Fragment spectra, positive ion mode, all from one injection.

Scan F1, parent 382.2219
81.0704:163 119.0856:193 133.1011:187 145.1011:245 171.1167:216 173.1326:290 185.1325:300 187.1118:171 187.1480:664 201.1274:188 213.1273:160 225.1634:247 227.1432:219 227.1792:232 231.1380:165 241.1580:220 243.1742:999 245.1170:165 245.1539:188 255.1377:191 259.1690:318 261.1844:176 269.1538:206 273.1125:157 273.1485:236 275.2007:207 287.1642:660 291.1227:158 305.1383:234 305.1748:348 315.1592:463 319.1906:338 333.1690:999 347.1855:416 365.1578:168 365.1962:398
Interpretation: C20H32NO6+; most likely C20H28O6 as [M+NH4]+. No structure assigned. It comes off at 548 s.
Assigned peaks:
- 365.1962 C20H29O6+ loss of NH3
- 347.1855 C20H27O5+ loss of H2O + NH3
- 319.1906 C19H27O4+ loss of CH5NO2
- 315.1592 C19H23O4+ loss of CH9NO2
- 305.1748 C18H25O4+ loss of C2H7NO2
- 305.1383 C17H21O5+ loss of C3H11NO
- 287.1642 C18H23O3+ loss of C2H9NO3
- 275.2007 C18H27O2+
- 273.1485 C17H21O3+
- 269.1538 C18H21O2+
- 259.1690 C17H23O2+
- 255.1377 C17H19O2+
- 245.1539 C16H21O2+
- 243.1742 C17H23O+
- 231.1380 C15H19O2+
- 227.1792 C17H23+
- 225.1634 C17H21+
- 201.1274 C14H17O+
- 187.1480 C14H19+
- 187.1118 C13H15O+
- 185.1325 C14H17+
- 173.1326 C13H17+
- 171.1167 C13H15+
- 145.1011 C11H13+
- 133.1011 C10H13+
- 119.0856 C9H11+
- 81.0704 C6H9+

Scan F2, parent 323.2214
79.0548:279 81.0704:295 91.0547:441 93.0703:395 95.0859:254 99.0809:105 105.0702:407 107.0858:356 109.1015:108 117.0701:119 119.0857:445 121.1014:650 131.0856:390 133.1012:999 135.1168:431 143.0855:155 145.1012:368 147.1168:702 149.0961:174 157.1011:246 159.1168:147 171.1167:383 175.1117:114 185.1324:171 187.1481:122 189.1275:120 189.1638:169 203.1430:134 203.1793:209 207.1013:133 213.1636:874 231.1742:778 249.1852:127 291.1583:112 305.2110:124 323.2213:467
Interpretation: The ion is C19H31O4+. It comes off at 550 s.
Assigned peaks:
- 323.2213 precursor
- 305.2110 C19H29O3+ loss of H2O
- 249.1852 C16H25O2+ loss of C3H6O2
- 231.1742 C16H23O+ loss of C3H8O3
- 213.1636 C16H21+
- 207.1013 C12H15O3+
- 203.1793 C15H23+
- 203.1430 C14H19O+
- 189.1638 C14H21+
- 189.1275 C13H17O+
- 187.1481 C14H19+
- 175.1117 C12H15O+
- 171.1167 C13H15+
- 159.1168 C12H15+
- 157.1011 C12H13+
- 149.0961 C10H13O+
- 147.1168 C11H15+
- 145.1012 C11H13+
- 143.0855 C11H11+
- 135.1168 C10H15+
- 133.1012 C10H13+
- 131.0856 C10H11+
- 121.1014 C9H13+
- 119.0857 C9H11+
- 117.0701 C9H9+
- 109.1015 C8H13+
- 107.0858 C8H11+
- 105.0702 C8H9+
- 99.0809 C6H11O+
- 95.0859 C7H11+
- 93.0703 C7H9+
- 91.0547 C7H7+
- 81.0704 C6H9+
- 79.0548 C6H7+

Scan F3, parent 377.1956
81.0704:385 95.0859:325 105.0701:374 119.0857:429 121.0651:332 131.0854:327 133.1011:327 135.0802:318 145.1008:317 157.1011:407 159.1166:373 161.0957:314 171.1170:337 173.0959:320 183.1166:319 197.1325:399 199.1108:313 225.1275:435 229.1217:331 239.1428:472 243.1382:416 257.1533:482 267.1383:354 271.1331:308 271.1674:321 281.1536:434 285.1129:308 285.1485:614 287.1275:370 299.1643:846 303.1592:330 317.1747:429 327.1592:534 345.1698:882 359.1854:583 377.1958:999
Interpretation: The ion is C21H29O6+. Likely class: Prenol lipids. It comes off at 551 s.
Assigned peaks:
- 377.1958 precursor
- 359.1854 C21H27O5+ loss of H2O
- 345.1698 C20H25O5+ loss of CH4O
- 327.1592 C20H23O4+ loss of CH6O2
- 317.1747 C19H25O4+ loss of C2H4O2
- 303.1592 C18H23O4+ loss of C3H6O2
- 299.1643 C19H23O3+ loss of C2H6O3
- 287.1275 C17H19O4+ loss of C4H10O2
- 285.1485 C18H21O3+ loss of C3H8O3
- 281.1536 C19H21O2+ loss of C2H8O4
- 271.1331 C17H19O3+
- 267.1383 C18H19O2+
- 257.1533 C17H21O2+
- 243.1382 C16H19O2+
- 239.1428 C17H19O+
- 225.1275 C16H17O+
- 197.1325 C15H17+
- 183.1166 C14H15+
- 173.0959 C12H13O+
- 171.1170 C13H15+
- 161.0957 C11H13O+
- 159.1166 C12H15+
- 157.1011 C12H13+
- 145.1008 C11H13+
- 135.0802 C9H11O+
- 133.1011 C10H13+
- 131.0854 C10H11+
- 121.0651 C8H9O+
- 119.0857 C9H11+
- 105.0701 C8H9+
- 95.0859 C7H11+
- 81.0704 C6H9+

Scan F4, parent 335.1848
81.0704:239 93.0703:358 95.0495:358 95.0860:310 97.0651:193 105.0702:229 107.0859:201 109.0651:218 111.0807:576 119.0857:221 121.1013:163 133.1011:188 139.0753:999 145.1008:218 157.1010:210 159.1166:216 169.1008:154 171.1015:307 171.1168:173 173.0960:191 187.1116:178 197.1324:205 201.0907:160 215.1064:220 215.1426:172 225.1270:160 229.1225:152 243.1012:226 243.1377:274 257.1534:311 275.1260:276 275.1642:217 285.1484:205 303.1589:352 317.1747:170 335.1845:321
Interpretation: The ion is C19H27O5+. It comes off at 553 s.
Assigned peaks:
- 335.1845 precursor
- 317.1747 C19H25O4+ loss of H2O
- 303.1589 C18H23O4+ loss of CH4O
- 285.1484 C18H21O3+ loss of CH6O2
- 275.1642 C17H23O3+ loss of C2H4O2
- 257.1534 C17H21O2+ loss of C2H6O3
- 243.1377 C16H19O2+ loss of C3H8O3
- 229.1225 C15H17O2+
- 225.1270 C16H17O+
- 215.1426 C15H19O+
- 215.1064 C14H15O2+
- 201.0907 C13H13O2+
- 197.1324 C15H17+
- 187.1116 C13H15O+
- 173.0960 C12H13O+
- 171.1168 C13H15+
- 171.1015 C9H15O3+
- 169.1008 C13H13+
- 159.1166 C12H15+
- 157.1010 C12H13+
- 145.1008 C11H13+
- 139.0753 C8H11O2+
- 133.1011 C10H13+
- 121.1013 C9H13+
- 119.0857 C9H11+
- 111.0807 C7H11O+
- 109.0651 C7H9O+
- 107.0859 C8H11+
- 105.0702 C8H9+
- 97.0651 C6H9O+
- 95.0860 C7H11+
- 95.0495 C6H7O+
- 93.0703 C7H9+
- 81.0704 C6H9+

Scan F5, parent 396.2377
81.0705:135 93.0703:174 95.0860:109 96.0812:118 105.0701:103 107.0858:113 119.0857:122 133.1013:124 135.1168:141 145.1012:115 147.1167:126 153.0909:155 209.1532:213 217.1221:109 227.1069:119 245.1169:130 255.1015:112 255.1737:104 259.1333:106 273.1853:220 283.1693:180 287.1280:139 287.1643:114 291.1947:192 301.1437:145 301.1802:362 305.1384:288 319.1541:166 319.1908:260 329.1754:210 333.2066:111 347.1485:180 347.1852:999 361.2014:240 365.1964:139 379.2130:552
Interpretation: The ion is C21H34NO6+. It comes off at 559 s.
Assigned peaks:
- 379.2130 C21H31O6+ loss of NH3
- 365.1964 C20H29O6+ loss of CH5N
- 361.2014 C21H29O5+ loss of H2O + NH3
- 347.1852 C20H27O5+ loss of CH7NO
- 333.2066 C20H29O4+ loss of CH5NO2
- 329.1754 C20H25O4+ loss of CH9NO2
- 319.1908 C19H27O4+ loss of C2H7NO2
- 319.1541 C18H23O5+ loss of C3H11NO
- 301.1802 C19H25O3+ loss of C2H9NO3
- 301.1437 C18H21O4+ loss of C3H13NO2
- 287.1643 C18H23O3+
- 283.1693 C19H23O2+
- 273.1853 C18H25O2+
- 217.1221 C14H17O2+
- 209.1532 C13H21O2+
- 153.0909 C9H13O2+
- 147.1167 C11H15+
- 145.1012 C11H13+
- 135.1168 C10H15+
- 133.1013 C10H13+
- 119.0857 C9H11+
- 107.0858 C8H11+
- 105.0701 C8H9+
- 95.0860 C7H11+
- 93.0703 C7H9+
- 81.0705 C6H9+

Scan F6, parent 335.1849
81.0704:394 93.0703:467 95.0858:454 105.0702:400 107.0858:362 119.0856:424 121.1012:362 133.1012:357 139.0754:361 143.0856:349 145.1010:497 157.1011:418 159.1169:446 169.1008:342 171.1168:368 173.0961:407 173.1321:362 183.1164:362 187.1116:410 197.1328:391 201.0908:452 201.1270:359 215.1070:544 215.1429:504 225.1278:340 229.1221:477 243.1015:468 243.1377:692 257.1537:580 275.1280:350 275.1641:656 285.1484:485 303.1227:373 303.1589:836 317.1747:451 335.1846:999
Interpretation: The ion is C19H27O5+. It comes off at 559 s.
Assigned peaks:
- 335.1846 precursor
- 317.1747 C19H25O4+ loss of H2O
- 303.1589 C18H23O4+ loss of CH4O
- 285.1484 C18H21O3+ loss of CH6O2
- 275.1641 C17H23O3+ loss of C2H4O2
- 275.1280 C16H19O4+ loss of C3H8O
- 257.1537 C17H21O2+ loss of C2H6O3
- 243.1377 C16H19O2+ loss of C3H8O3
- 229.1221 C15H17O2+
- 225.1278 C16H17O+
- 215.1429 C15H19O+
- 215.1070 C14H15O2+
- 201.1270 C14H17O+
- 201.0908 C13H13O2+
- 197.1328 C15H17+
- 187.1116 C13H15O+
- 183.1164 C14H15+
- 173.1321 C13H17+
- 173.0961 C12H13O+
- 171.1168 C13H15+
- 169.1008 C13H13+
- 159.1169 C12H15+
- 157.1011 C12H13+
- 145.1010 C11H13+
- 143.0856 C11H11+
- 139.0754 C8H11O2+
- 133.1012 C10H13+
- 121.1012 C9H13+
- 119.0856 C9H11+
- 107.0858 C8H11+
- 105.0702 C8H9+
- 95.0858 C7H11+
- 93.0703 C7H9+
- 81.0704 C6H9+

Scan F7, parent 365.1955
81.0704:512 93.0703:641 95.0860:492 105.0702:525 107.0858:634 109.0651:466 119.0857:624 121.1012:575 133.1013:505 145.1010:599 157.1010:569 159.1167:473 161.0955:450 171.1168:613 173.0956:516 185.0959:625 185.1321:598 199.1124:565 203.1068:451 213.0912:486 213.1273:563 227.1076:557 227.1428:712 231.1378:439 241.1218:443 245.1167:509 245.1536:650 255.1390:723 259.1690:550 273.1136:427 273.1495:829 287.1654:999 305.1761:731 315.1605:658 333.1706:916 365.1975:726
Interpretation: C20H29O6+; most likely C20H28O6 as [M+H]+. No structure assigned. It comes off at 561 s.
Assigned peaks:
- 365.1975 precursor
- 333.1706 C19H25O5+ loss of CH4O
- 315.1605 C19H23O4+ loss of CH6O2
- 305.1761 C18H25O4+ loss of C2H4O2
- 287.1654 C18H23O3+ loss of C2H6O3
- 273.1495 C17H21O3+ loss of C3H8O3
- 259.1690 C17H23O2+
- 255.1390 C17H19O2+
- 245.1536 C16H21O2+
- 231.1378 C15H19O2+
- 227.1428 C16H19O+
- 213.1273 C15H17O+
- 203.1068 C13H15O2+
- 199.1124 C14H15O+
- 185.1321 C14H17+
- 185.0959 C13H13O+
- 173.0956 C12H13O+
- 171.1168 C13H15+
- 161.0955 C11H13O+
- 159.1167 C12H15+
- 157.1010 C12H13+
- 145.1010 C11H13+
- 133.1013 C10H13+
- 121.1012 C9H13+
- 119.0857 C9H11+
- 109.0651 C7H9O+
- 107.0858 C8H11+
- 105.0702 C8H9+
- 95.0860 C7H11+
- 93.0703 C7H9+
- 81.0704 C6H9+

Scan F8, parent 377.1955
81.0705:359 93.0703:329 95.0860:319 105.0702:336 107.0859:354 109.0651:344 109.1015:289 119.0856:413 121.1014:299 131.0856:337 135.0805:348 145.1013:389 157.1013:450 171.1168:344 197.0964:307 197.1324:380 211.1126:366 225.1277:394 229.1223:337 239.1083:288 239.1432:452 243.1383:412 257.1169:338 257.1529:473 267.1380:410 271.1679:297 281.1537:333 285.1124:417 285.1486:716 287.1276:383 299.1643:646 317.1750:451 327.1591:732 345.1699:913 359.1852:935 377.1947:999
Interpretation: The ion is C21H29O6+. It comes off at 564 s.
Assigned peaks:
- 377.1947 precursor
- 359.1852 C21H27O5+ loss of H2O
- 345.1699 C20H25O5+ loss of CH4O
- 327.1591 C20H23O4+ loss of CH6O2
- 317.1750 C19H25O4+ loss of C2H4O2
- 299.1643 C19H23O3+ loss of C2H6O3
- 287.1276 C17H19O4+ loss of C4H10O2
- 285.1486 C18H21O3+ loss of C3H8O3
- 281.1537 C19H21O2+ loss of C2H8O4
- 267.1380 C18H19O2+
- 257.1169 C16H17O3+
- 243.1383 C16H19O2+
- 239.1432 C17H19O+
- 229.1223 C15H17O2+
- 225.1277 C16H17O+
- 211.1126 C15H15O+
- 197.1324 C15H17+
- 197.0964 C14H13O+
- 171.1168 C13H15+
- 157.1013 C12H13+
- 145.1013 C11H13+
- 135.0805 C9H11O+
- 131.0856 C10H11+
- 121.1014 C9H13+
- 119.0856 C9H11+
- 109.1015 C8H13+
- 109.0651 C7H9O+
- 107.0859 C8H11+
- 105.0702 C8H9+
- 95.0860 C7H11+
- 93.0703 C7H9+
- 81.0705 C6H9+

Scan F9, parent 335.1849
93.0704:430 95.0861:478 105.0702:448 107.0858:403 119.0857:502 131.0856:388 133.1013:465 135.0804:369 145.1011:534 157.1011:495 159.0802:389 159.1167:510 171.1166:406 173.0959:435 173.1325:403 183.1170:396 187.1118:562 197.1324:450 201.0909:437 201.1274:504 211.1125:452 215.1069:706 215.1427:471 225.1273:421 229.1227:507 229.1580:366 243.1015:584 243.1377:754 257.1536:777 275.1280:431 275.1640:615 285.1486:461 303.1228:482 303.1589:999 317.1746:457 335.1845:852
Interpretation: The ion is C19H27O5+. It comes off at 565 s.
Assigned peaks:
- 335.1845 precursor
- 317.1746 C19H25O4+ loss of H2O
- 303.1589 C18H23O4+ loss of CH4O
- 285.1486 C18H21O3+ loss of CH6O2
- 275.1640 C17H23O3+ loss of C2H4O2
- 275.1280 C16H19O4+ loss of C3H8O
- 257.1536 C17H21O2+ loss of C2H6O3
- 243.1377 C16H19O2+ loss of C3H8O3
- 229.1227 C15H17O2+
- 225.1273 C16H17O+
- 215.1427 C15H19O+
- 215.1069 C14H15O2+
- 201.1274 C14H17O+
- 201.0909 C13H13O2+
- 197.1324 C15H17+
- 187.1118 C13H15O+
- 183.1170 C14H15+
- 173.1325 C13H17+
- 173.0959 C12H13O+
- 171.1166 C13H15+
- 159.1167 C12H15+
- 159.0802 C11H11O+
- 157.1011 C12H13+
- 145.1011 C11H13+
- 135.0804 C9H11O+
- 133.1013 C10H13+
- 131.0856 C10H11+
- 119.0857 C9H11+
- 107.0858 C8H11+
- 105.0702 C8H9+
- 95.0861 C7H11+
- 93.0704 C7H9+

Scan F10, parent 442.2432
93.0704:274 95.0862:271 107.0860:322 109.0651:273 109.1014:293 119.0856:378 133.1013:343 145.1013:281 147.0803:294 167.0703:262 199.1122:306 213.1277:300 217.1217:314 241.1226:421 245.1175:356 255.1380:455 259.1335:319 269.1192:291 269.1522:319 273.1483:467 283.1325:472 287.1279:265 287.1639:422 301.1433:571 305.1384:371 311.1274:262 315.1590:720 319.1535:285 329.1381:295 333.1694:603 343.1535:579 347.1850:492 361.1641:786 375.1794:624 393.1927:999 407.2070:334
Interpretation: C22H36NO8+; most likely C22H32O8 as [M+NH4]+. No structure assigned. It comes off at 566 s.
Assigned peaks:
- 407.2070 C22H31O7+ loss of H2O + NH3
- 393.1927 C21H29O7+ loss of CH7NO
- 333.1694 C19H25O5+
- 315.1590 C19H23O4+
- 241.1226 C16H17O2+
- 213.1277 C15H17O+
- 199.1122 C14H15O+
- 167.0703 C9H11O3+
- 147.0803 C10H11O+
- 145.1013 C11H13+
- 133.1013 C10H13+
- 119.0856 C9H11+
- 109.1014 C8H13+
- 109.0651 C7H9O+
- 107.0860 C8H11+
- 95.0862 C7H11+
- 93.0704 C7H9+

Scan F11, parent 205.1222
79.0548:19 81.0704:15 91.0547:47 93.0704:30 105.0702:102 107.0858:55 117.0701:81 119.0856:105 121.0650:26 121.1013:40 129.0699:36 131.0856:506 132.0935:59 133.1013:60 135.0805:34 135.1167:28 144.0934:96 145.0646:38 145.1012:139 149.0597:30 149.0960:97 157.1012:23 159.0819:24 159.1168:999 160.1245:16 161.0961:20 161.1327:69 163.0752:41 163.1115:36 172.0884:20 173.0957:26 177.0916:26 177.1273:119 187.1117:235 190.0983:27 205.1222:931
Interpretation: The ion is C13H17O2+. It comes off at 568 s.
Assigned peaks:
- 205.1222 precursor
- 187.1117 C13H15O+ loss of H2O
- 177.1273 C12H17O+ loss of CO
- 163.0752 C10H11O2+ loss of C3H6
- 161.1327 C12H17+ loss of CO2
- 159.1168 C12H15+ loss of CH2O2
- 149.0960 C10H13O+ loss of C3H4O
- 145.1012 C11H13+ loss of C2H4O2
- 133.1013 C10H13+ loss of C3H4O2
- 131.0856 C10H11+ loss of C3H6O2
- 121.1013 C9H13+ loss of C4H4O2
- 119.0856 C9H11+ loss of C4H6O2
- 117.0701 C9H9+ loss of C4H8O2
- 107.0858 C8H11+ loss of C5H6O2
- 105.0702 C8H9+
- 91.0547 C7H7+

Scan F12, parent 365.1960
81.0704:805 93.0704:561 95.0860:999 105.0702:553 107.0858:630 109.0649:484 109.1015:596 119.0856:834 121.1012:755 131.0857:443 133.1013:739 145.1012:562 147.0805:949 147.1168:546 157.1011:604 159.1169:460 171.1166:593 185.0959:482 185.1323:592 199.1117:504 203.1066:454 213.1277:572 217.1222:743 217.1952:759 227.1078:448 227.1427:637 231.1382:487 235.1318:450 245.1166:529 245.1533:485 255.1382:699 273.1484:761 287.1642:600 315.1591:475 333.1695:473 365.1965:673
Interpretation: C20H29O6+; most likely C20H28O6 as [M+H]+. No structure assigned. It comes off at 569 s.
Assigned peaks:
- 365.1965 precursor
- 333.1695 C19H25O5+ loss of CH4O
- 315.1591 C19H23O4+ loss of CH6O2
- 287.1642 C18H23O3+ loss of C2H6O3
- 273.1484 C17H21O3+ loss of C3H8O3
- 255.1382 C17H19O2+
- 245.1533 C16H21O2+
- 231.1382 C15H19O2+
- 227.1427 C16H19O+
- 217.1952 C16H25+
- 217.1222 C14H17O2+
- 213.1277 C15H17O+
- 203.1066 C13H15O2+
- 199.1117 C14H15O+
- 185.1323 C14H17+
- 185.0959 C13H13O+
- 171.1166 C13H15+
- 159.1169 C12H15+
- 157.1011 C12H13+
- 147.1168 C11H15+
- 147.0805 C10H11O+
- 145.1012 C11H13+
- 133.1013 C10H13+
- 131.0857 C10H11+
- 121.1012 C9H13+
- 119.0856 C9H11+
- 109.1015 C8H13+
- 109.0649 C7H9O+
- 107.0858 C8H11+
- 105.0702 C8H9+
- 95.0860 C7H11+
- 93.0704 C7H9+
- 81.0704 C6H9+

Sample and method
Source given for the study: environmental samples
Mass spectrometer: Q Exactive
Sample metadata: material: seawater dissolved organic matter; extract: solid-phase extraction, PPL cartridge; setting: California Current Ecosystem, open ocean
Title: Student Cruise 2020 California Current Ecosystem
Tags: DOM, Ocean, CCE
Accession: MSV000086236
